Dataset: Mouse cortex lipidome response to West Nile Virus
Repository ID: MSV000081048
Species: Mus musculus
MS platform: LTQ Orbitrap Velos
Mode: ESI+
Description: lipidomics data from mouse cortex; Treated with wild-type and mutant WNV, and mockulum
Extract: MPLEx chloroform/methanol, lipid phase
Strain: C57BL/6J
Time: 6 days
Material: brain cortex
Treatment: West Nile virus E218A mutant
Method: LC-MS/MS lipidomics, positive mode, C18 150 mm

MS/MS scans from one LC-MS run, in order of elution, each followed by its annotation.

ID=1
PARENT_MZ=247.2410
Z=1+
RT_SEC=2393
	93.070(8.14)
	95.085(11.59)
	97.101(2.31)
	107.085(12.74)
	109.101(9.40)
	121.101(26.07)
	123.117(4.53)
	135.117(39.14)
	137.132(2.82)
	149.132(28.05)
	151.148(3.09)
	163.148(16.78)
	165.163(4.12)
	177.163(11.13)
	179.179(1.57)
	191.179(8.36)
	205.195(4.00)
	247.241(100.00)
Composition C18H31+; not identified further. Estimated probability 1.00.

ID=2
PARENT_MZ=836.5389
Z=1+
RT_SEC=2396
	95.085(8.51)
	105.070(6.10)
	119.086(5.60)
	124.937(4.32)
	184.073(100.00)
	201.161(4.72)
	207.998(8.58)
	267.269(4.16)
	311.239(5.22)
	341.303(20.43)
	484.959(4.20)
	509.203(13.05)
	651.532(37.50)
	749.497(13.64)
PS 40:6, C46H78NO10P, [M+H]+; phosphatidylserine by its class-specific fragments. Sum composition; the individual chains are not resolved.

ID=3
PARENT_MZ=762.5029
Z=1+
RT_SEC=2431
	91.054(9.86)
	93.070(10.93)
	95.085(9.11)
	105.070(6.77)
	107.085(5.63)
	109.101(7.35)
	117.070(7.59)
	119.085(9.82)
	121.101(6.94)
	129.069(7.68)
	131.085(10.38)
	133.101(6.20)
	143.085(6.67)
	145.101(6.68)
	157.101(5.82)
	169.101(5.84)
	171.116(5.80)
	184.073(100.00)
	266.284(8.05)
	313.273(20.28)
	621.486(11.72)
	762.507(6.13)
Composition C43H73NO8P+; not identified further. Estimated probability 0.96.

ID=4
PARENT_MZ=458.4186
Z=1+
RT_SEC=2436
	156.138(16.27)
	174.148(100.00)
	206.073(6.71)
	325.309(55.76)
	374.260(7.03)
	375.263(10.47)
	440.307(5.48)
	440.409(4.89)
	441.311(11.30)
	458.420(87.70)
C27H56NO4+; most likely C27H55NO4 as [M+H]+. No structure assigned. Likely class: Fatty Acyls. Estimated probability 0.93.
Chance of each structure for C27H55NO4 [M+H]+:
CCCCCCCCCCCCCCCCCC(=O)OC(C)CN(CC(C)O)CC(C)O (in silico), p=10%
something else, p=90%

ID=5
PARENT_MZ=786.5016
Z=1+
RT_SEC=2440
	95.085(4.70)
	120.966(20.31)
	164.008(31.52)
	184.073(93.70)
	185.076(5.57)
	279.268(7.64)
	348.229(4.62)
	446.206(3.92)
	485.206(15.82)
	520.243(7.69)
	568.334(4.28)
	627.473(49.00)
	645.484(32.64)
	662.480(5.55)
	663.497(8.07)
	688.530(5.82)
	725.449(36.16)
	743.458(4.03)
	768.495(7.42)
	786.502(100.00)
The ion is best explained as C45H73NO8P+.

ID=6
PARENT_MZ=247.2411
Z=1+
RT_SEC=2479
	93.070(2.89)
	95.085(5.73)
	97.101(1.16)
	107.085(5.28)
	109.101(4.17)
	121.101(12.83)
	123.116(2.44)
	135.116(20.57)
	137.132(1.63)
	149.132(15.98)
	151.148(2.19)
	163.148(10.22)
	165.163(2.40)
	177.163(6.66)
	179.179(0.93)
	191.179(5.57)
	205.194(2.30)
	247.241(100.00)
Composition C18H31+; not identified further. Estimated probability 1.00.

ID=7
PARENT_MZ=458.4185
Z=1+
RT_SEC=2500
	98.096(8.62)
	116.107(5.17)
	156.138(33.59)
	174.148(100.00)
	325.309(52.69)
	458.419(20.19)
C27H56NO4+; most likely C27H55NO4 as [M+H]+. No structure assigned. Likely class: Fatty Acyls. Estimated probability 0.94.
Chance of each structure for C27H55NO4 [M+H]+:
CCCCCCCCCCCCCCCCCC(=O)OC(C)CN(CC(C)O)CC(C)O (in silico), p=10%
something else, p=90%

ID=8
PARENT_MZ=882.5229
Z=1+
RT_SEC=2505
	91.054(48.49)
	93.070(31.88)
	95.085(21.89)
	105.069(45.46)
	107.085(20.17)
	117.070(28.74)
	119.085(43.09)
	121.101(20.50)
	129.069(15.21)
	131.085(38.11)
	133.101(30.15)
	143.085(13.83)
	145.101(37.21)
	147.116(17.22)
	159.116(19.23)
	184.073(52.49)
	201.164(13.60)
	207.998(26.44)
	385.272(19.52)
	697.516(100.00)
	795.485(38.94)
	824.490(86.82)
Lipid: PS 44:11 (C50H76NO10P, [M+H]+).

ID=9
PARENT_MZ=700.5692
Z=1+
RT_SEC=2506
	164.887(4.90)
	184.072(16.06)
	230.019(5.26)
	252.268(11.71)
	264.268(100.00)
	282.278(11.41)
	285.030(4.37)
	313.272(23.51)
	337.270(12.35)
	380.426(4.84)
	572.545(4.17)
hexosylceramide; HexCer 18:1;O2/16:0; C40H77NO8; [M+H]+.

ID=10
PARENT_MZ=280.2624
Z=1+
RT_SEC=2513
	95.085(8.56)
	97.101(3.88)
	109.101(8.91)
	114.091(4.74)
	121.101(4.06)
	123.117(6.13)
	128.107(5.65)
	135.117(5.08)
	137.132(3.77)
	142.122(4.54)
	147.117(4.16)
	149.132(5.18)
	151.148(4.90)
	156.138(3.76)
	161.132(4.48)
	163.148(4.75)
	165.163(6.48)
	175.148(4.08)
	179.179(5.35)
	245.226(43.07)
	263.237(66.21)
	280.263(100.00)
Composition C18H34NO+; not identified further. Estimated probability 1.00.

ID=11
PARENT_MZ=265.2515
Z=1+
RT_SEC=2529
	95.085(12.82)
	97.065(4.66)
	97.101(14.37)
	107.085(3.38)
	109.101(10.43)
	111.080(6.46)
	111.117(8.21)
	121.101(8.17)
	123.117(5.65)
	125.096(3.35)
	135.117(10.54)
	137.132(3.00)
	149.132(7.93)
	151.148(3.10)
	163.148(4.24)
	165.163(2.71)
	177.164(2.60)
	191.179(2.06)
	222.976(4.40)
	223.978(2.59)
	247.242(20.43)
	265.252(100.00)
Composition C18H33O+; not identified further. Likely class: Fatty Acyls. Estimated probability 1.00.

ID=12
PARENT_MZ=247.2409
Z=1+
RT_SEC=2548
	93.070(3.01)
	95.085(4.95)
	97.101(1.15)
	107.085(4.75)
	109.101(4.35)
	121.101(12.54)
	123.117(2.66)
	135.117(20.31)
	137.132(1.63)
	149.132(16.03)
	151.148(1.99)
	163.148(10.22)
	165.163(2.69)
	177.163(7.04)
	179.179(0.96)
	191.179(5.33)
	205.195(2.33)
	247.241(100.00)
Composition C18H31+; not identified further. Estimated probability 1.00.

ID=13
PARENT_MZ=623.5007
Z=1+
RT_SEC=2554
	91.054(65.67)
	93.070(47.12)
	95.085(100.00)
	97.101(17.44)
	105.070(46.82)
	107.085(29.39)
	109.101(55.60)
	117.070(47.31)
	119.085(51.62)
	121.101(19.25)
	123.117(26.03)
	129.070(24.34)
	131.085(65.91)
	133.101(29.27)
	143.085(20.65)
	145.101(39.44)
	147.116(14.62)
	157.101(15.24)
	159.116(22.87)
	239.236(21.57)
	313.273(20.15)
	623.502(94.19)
C41H67O4+; most likely C41H68O5 as [M+H-H2O]+. No structure assigned. Likely class: Glycerolipids. Estimated probability 0.96.

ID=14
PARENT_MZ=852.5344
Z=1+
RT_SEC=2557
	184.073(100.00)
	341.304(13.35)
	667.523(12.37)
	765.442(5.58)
Lipid PS 40:6;O (C46H78NO11P, [M+H]+); chains and positions are not fixed. Estimated probability 0.90.

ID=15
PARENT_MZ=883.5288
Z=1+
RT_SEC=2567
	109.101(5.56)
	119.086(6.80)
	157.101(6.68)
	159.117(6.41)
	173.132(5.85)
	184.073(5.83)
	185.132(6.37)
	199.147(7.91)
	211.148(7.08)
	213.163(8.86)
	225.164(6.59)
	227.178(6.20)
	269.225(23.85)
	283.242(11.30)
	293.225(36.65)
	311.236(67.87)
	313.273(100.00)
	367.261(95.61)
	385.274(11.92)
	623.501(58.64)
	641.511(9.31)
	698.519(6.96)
Lipid PI 38:6 (C47H79O13P, [M+H]+); chains and positions are not fixed. Estimated probability 0.95.

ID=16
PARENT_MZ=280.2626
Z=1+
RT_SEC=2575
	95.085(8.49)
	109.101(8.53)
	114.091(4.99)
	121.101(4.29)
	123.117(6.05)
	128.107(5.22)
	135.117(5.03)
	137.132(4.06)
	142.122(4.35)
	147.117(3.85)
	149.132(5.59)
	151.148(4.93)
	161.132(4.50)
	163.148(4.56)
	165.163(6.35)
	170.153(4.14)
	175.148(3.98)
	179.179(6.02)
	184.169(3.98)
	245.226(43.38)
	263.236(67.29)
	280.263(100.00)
Composition C18H34NO+; not identified further. Likely class: Fatty Acyls. Estimated probability 1.00.

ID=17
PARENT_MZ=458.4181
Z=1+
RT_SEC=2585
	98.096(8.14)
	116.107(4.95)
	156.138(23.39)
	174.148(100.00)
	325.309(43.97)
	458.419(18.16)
Composition C27H56NO4+; not identified further. Likely class: Fatty Acyls. Estimated probability 0.99.

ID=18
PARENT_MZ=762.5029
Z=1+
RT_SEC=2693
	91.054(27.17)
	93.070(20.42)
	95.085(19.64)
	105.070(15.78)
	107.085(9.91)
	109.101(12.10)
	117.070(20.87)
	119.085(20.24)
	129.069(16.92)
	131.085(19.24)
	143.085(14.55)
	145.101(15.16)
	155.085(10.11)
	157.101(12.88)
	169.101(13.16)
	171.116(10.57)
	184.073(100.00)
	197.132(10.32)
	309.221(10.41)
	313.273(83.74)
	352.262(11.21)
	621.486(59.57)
Composition C43H73NO8P+; not identified further. Estimated probability 0.96.

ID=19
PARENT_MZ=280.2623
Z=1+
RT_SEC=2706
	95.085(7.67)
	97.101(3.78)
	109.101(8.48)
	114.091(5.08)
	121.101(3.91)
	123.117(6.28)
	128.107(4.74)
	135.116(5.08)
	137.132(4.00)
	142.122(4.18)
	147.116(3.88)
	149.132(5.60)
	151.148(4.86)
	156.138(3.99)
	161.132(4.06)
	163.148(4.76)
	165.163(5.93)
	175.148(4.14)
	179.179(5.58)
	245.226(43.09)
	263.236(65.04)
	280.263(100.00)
Composition C18H34NO+; not identified further. Likely class: Fatty Acyls. Estimated probability 1.00.

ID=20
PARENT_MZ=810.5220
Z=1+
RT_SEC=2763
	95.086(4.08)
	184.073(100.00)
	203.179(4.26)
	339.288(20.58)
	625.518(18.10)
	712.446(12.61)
C44H77NO10P+; most likely C44H76NO10P as [M+H]+. No structure assigned. Likely class: Glycerophospholipids. Estimated probability 0.93.

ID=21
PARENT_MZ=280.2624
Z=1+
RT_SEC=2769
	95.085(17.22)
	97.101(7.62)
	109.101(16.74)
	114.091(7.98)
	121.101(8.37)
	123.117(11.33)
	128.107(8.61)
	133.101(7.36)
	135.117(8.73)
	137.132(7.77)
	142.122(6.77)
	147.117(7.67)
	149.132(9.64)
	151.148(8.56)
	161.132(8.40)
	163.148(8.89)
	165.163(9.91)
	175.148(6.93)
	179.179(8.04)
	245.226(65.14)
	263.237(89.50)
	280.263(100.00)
Composition C18H34NO+; not identified further. Estimated probability 1.00.

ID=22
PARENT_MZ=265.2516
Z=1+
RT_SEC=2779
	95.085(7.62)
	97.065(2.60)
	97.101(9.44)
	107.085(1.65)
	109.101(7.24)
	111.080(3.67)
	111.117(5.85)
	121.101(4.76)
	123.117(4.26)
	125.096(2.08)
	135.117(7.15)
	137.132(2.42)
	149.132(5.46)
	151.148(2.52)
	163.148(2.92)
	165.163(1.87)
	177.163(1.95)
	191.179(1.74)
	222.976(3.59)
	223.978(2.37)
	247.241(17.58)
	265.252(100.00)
Composition C18H33O+; not identified further. Estimated probability 1.00.

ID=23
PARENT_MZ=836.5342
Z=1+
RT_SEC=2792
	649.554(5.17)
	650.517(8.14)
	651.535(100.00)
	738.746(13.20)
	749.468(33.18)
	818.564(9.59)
No annotation.

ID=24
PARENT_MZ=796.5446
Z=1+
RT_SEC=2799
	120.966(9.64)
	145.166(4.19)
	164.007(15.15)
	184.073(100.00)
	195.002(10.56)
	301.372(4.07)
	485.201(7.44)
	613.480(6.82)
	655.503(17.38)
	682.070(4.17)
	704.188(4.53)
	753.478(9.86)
Lipid PC 36:5;O (C44H78NO9P, [M+H]+); chains and positions are not fixed. Estimated probability 0.90.

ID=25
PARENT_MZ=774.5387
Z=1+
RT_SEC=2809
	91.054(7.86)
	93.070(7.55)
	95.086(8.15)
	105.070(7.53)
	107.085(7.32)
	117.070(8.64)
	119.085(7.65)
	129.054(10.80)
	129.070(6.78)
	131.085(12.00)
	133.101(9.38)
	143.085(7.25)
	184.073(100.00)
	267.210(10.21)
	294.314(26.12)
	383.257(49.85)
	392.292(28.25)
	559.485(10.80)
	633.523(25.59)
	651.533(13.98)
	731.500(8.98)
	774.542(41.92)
Composition C45H77NO7P+; not identified further. Likely class: Glycerophospholipids. Estimated probability 0.99.
